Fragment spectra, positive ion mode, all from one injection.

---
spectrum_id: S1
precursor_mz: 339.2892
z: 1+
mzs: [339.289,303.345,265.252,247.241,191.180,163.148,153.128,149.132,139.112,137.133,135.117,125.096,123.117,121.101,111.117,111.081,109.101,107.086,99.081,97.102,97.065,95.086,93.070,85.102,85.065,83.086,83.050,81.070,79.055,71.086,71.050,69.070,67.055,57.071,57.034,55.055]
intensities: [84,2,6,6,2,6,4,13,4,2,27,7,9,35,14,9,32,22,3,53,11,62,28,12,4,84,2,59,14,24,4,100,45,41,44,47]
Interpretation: Composition C21H39O3+; not identified further. Elutes at 697 s.
Peak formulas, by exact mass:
- 55.055 C4H7+
- 57.034 C3H5O+
- 57.071 C4H9+
- 67.055 C5H7+
- 69.070 C5H9+
- 71.086 C5H11+
- 79.055 C6H7+
- 81.070 C6H9+
- 83.086 C6H11+
- 85.065 C5H9O+
- 85.102 C6H13+
- 93.070 C7H9+
- 95.086 C7H11+
- 97.065 C6H9O+
- 97.102 C7H13+
- 107.086 C8H11+
- 109.101 C8H13+
- 111.081 C7H11O+
- 111.117 C8H15+
- 121.101 C9H13+
- 123.117 C9H15+
- 125.096 C8H13O+
- 135.117 C10H15+
- 139.112 C9H15O+
- 149.132 C11H17+
- 163.148 C12H19+
- 339.289 C21H39O3+ (precursor)

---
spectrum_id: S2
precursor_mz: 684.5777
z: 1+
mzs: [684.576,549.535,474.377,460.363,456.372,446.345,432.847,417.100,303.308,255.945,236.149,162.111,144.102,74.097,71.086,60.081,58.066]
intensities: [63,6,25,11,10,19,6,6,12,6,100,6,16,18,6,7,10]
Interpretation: Lipid: DGTS 30:0 (C40H77NO7, [M+H]+). Elutes at 728 s.
Peak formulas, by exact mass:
- 58.066 C3H8N+
- 71.086 C5H11+
- 74.097 C4H12N+
- 144.102 C7H14NO2+
- 236.149 C10H22NO5+
- 684.576 C40H78NO7+ (precursor)

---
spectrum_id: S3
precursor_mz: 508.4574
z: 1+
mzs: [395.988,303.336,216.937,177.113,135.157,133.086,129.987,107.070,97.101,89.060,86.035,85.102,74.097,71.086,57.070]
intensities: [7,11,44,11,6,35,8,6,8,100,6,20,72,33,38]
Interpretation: Composition C28H62NO6+; not identified further. Elutes at 716 s.
Peak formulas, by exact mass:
- 57.070 C4H9+
- 71.086 C5H11+
- 85.102 C6H13+
- 97.101 C7H13+
- 107.070 C4H11O3+

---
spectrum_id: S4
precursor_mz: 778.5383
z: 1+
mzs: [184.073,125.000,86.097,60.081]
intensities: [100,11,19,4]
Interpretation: Fragments are those of a phosphatidylcholine. Mass fits PC 36:6, C44H76NO8P, as [M+H]+. Elutes at 718 s.
Peak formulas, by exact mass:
- 86.097 C5H12N+
- 125.000 C2H6O4P+
- 184.073 C5H15NO4P+

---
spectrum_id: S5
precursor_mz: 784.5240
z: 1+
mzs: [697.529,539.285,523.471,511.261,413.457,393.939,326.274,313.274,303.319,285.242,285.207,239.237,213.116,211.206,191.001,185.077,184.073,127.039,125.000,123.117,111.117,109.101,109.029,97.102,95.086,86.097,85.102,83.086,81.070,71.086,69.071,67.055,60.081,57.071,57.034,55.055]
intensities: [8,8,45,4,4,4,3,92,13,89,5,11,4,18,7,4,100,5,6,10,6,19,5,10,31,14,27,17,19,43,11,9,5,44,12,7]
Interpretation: Level 4: C39H78NO12S+. Elutes at 721 s.
Peak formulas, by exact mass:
- 55.055 C4H7+
- 57.034 C3H5O+
- 57.071 C4H9+
- 60.081 C3H10N+
- 67.055 C5H7+
- 69.071 C5H9+
- 71.086 C5H11+
- 81.070 C6H9+
- 83.086 C6H11+
- 85.102 C6H13+
- 86.097 C5H12N+
- 95.086 C7H11+
- 97.102 C7H13+
- 109.029 C6H5O2+
- 109.101 C8H13+
- 111.117 C8H15+
- 123.117 C9H15+
- 127.039 C6H7O3+
- 184.073 C9H12O4+•
- 191.001 C6H7O5S+
- 211.206 C14H27O+
- 239.237 C16H31O+
- 285.207 C16H29O4+
- 285.242 C17H33O3+
- 697.529 C37H77O9S+ (loss of C2HNO3)

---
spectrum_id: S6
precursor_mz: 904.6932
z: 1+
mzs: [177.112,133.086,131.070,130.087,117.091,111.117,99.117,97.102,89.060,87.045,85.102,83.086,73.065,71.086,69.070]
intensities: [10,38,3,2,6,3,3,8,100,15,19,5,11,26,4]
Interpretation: C46H98NO15+; most likely C46H94O15 as [M+NH4]+. No structure assigned. Elutes at 708 s.
Possible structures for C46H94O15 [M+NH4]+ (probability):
- 49% CCCCCCCCCCCCCCCCCCOCCOCCOCCOCCOCCOCCOCCOCCOCCOCCOCCOCCOCCOCCO
- 51% other
Peak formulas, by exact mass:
- 69.070 C5H9+
- 71.086 C5H11+
- 73.065 C4H9O+
- 83.086 C6H11+
- 85.102 C6H13+
- 87.045 C4H7O2+
- 89.060 C4H9O2+
- 97.102 C7H13+
- 117.091 C6H13O2+
- 133.086 C6H13O3+
- 177.112 C8H17O4+

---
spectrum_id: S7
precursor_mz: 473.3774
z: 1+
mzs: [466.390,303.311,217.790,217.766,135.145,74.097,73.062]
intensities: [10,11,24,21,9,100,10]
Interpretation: Not annotated. Elutes at 779 s.

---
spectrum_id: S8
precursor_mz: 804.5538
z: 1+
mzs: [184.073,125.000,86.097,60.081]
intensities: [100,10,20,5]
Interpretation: PC 38:7, C46H78NO8P, [M+H]+; phosphatidylcholine by its class-specific fragments. Only the total of carbons and double bonds is known. Elutes at 725 s.
Peak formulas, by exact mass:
- 60.081 C3H10N+
- 86.097 C5H12N+
- 125.000 C2H6O4P+
- 184.073 C5H15NO4P+

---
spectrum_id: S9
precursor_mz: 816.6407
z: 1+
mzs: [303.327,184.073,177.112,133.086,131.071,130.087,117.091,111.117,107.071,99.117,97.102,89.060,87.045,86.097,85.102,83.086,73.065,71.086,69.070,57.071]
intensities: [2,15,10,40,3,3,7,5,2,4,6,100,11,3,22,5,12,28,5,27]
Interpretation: C42H90NO13+; most likely C42H86O13 as [M+NH4]+. No structure assigned. Likely class: Organooxygen compounds. Elutes at 710 s.
Possible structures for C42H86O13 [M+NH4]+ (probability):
- 49% CCCCCCCCCCCCCCCCCCOCCOCCOCCOCCOCCOCCOCCOCCOCCOCCOCCOCCO
- 51% other
Peak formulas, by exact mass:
- 57.071 C4H9+
- 69.070 C5H9+
- 71.086 C5H11+
- 73.065 C4H9O+
- 83.086 C6H11+
- 85.102 C6H13+
- 87.045 C4H7O2+
- 89.060 C4H9O2+
- 97.102 C7H13+
- 99.117 C7H15+
- 111.117 C8H15+
- 117.091 C6H13O2+
- 133.086 C6H13O3+
- 177.112 C8H17O4+
- 184.073 C9H12O4+•

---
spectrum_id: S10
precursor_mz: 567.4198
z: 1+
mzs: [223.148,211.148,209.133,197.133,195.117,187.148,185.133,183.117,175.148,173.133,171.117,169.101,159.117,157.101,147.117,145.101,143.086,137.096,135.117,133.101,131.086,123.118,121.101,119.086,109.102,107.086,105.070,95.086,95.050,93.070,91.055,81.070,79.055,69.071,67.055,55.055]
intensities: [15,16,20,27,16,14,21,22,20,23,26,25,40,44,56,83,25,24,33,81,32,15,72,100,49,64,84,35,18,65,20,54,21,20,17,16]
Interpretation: Composition C40H55O2+; not identified further. Elutes at 693 s.
Peak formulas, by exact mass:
- 55.055 C4H7+
- 67.055 C5H7+
- 69.071 C5H9+
- 79.055 C6H7+
- 81.070 C6H9+
- 91.055 C7H7+
- 93.070 C7H9+
- 95.050 C6H7O+
- 95.086 C7H11+
- 105.070 C8H9+
- 107.086 C8H11+
- 109.102 C8H13+
- 119.086 C9H11+
- 121.101 C9H13+
- 123.118 C9H15+
- 131.086 C10H11+
- 133.101 C10H13+
- 135.117 C10H15+
- 137.096 C9H13O+
- 143.086 C11H11+
- 145.101 C11H13+
- 147.117 C11H15+
- 157.101 C12H13+
- 159.117 C12H15+
- 169.101 C13H13+
- 171.117 C13H15+
- 173.133 C13H17+
- 175.148 C13H19+
- 183.117 C14H15+
- 185.133 C14H17+
- 187.148 C14H19+
- 195.117 C15H15+
- 197.133 C15H17+
- 209.133 C16H17+
- 211.148 C16H19+

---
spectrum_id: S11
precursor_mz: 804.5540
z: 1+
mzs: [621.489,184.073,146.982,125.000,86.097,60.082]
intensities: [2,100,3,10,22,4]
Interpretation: C46H79NO8P+; most likely C46H78NO8P as [M+H]+. No structure assigned. Elutes at 766 s.
Peak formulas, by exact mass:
- 60.082 C3H10N+
- 86.097 C5H12N+
- 125.000 C2H6O4P+
- 184.073 C5H15NO4P+

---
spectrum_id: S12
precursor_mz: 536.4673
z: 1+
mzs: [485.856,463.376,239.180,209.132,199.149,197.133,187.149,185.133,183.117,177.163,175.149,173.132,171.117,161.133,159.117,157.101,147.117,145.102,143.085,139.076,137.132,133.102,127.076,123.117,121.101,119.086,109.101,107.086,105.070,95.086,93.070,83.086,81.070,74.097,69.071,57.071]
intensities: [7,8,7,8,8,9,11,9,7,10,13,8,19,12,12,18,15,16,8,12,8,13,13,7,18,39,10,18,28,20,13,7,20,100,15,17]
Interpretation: Tentative composition C33H62NO4+. Elutes at 696 s.
Peak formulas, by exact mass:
- 57.071 C4H9+
- 69.071 C5H9+
- 81.070 C6H9+
- 83.086 C6H11+
- 93.070 C7H9+
- 95.086 C7H11+
- 105.070 C8H9+
- 107.086 C8H11+
- 109.101 C8H13+
- 119.086 C9H11+
- 121.101 C9H13+
- 123.117 C9H15+
- 127.076 C7H11O2+
- 133.102 C10H13+
- 137.132 C10H17+
- 139.076 C8H11O2+
- 143.085 C11H11+
- 145.102 C11H13+
- 147.117 C11H15+
- 157.101 C12H13+
- 159.117 C12H15+
- 161.133 C12H17+
- 171.117 C13H15+
- 175.149 C13H19+
- 183.117 C14H15+
- 185.133 C14H17+
- 187.149 C14H19+
- 197.133 C15H17+
- 199.149 C15H19+
- 209.132 C16H17+
- 239.180 C18H23+

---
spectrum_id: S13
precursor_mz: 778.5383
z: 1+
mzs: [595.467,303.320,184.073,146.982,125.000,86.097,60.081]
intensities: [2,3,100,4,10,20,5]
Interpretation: C44H77NO8P+; most likely C44H76NO8P as [M+H]+. No structure assigned. Elutes at 746 s.
Peak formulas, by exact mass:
- 60.081 C3H10N+
- 86.097 C5H12N+
- 125.000 C2H6O4P+
- 184.073 C5H15NO4P+

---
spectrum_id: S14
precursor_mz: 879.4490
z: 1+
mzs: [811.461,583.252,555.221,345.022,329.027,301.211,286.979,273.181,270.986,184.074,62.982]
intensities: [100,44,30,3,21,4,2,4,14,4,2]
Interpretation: Not annotated. Elutes at 765 s.

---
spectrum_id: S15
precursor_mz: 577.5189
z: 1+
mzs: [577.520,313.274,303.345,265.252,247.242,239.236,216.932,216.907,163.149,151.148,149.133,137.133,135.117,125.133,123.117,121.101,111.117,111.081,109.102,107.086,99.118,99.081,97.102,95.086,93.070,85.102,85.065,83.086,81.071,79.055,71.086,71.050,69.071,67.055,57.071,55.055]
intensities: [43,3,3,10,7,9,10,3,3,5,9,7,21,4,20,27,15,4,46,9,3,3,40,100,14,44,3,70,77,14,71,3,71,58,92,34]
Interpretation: Composition C37H69O4+; not identified further. Likely class: Glycerolipids. Elutes at 698 s.
Peak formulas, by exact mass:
- 55.055 C4H7+
- 57.071 C4H9+
- 67.055 C5H7+
- 69.071 C5H9+
- 71.086 C5H11+
- 79.055 C6H7+
- 81.071 C6H9+
- 83.086 C6H11+
- 85.102 C6H13+
- 93.070 C7H9+
- 95.086 C7H11+
- 97.102 C7H13+
- 107.086 C8H11+
- 109.102 C8H13+
- 111.081 C7H11O+
- 111.117 C8H15+
- 121.101 C9H13+
- 123.117 C9H15+
- 125.133 C9H17+
- 135.117 C10H15+
- 137.133 C10H17+
- 149.133 C11H17+
- 151.148 C11H19+
- 247.242 C18H31+
- 577.520 C37H69O4+ (precursor)

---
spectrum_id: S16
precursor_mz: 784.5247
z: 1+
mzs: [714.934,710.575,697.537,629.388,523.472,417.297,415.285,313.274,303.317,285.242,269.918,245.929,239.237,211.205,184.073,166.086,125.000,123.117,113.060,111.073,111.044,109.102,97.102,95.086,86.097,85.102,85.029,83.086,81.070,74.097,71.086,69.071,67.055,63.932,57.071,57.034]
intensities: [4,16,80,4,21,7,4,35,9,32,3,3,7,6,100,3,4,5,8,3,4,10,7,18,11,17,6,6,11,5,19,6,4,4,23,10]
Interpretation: Precursor ion composition C39H78NO12S+; no structure assigned. Elutes at 743 s.
Peak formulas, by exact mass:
- 57.034 C3H5O+
- 57.071 C4H9+
- 69.071 C5H9+
- 71.086 C5H11+
- 74.097 C4H12N+
- 81.070 C6H9+
- 83.086 C6H11+
- 85.029 C4H5O2+
- 85.102 C6H13+
- 86.097 C5H12N+
- 95.086 C7H11+
- 97.102 C7H13+
- 109.102 C8H13+
- 113.060 C6H9O2+
- 123.117 C9H15+
- 184.073 C9H12O4+•
- 239.237 C16H31O+
- 285.242 C17H33O3+
- 313.274 C19H37O3+
- 523.472 C33H63O4+

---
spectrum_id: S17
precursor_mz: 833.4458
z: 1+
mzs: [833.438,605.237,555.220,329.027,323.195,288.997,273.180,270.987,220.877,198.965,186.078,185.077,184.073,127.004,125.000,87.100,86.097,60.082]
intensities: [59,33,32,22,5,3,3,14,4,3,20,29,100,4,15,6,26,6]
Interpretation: No annotation. Elutes at 745 s.

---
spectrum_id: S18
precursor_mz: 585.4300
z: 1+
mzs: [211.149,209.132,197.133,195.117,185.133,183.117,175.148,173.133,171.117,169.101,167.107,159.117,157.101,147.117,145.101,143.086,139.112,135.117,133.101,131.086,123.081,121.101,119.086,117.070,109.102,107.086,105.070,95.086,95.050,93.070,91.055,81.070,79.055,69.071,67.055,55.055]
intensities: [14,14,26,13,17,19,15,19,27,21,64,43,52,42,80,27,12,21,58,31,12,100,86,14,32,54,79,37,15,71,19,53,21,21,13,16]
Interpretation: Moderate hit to Antheraxanthin, CC(C=CC=C(C)C=CC1=C(C)CC(O)CC1(C)C)=CC=CC=C(C)C=CC=C(C)C=CC12OC1(C)CC(O)CC2(C)C; C40H56O3 as [M+H]+. The formula is firmer than the structure. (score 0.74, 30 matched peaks). Elutes at 692 s.
Peak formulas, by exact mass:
- 93.070 C7H9+
- 95.086 C7H11+
- 105.070 C8H9+
- 107.086 C8H11+
- 109.102 C8H13+
- 119.086 C9H11+
- 121.101 C9H13+
- 123.081 C8H11O+
- 131.086 C10H11+
- 133.101 C10H13+
- 135.117 C10H15+
- 143.086 C11H11+
- 145.101 C11H13+
- 147.117 C11H15+
- 157.101 C12H13+
- 159.117 C12H15+
- 169.101 C13H13+
- 171.117 C13H15+
- 173.133 C13H17+
- 175.148 C13H19+
- 183.117 C14H15+
- 185.133 C14H17+
- 195.117 C15H15+
- 197.133 C15H17+
- 209.132 C16H17+
- 211.149 C16H19+

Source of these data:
Organism or sample type: Palmaria palmata
Mass spectrometer: Q Exactive HF
Preparation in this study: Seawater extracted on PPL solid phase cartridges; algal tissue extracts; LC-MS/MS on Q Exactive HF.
Sample: material: algal tissue extract; setting: kelp forest site 2
Data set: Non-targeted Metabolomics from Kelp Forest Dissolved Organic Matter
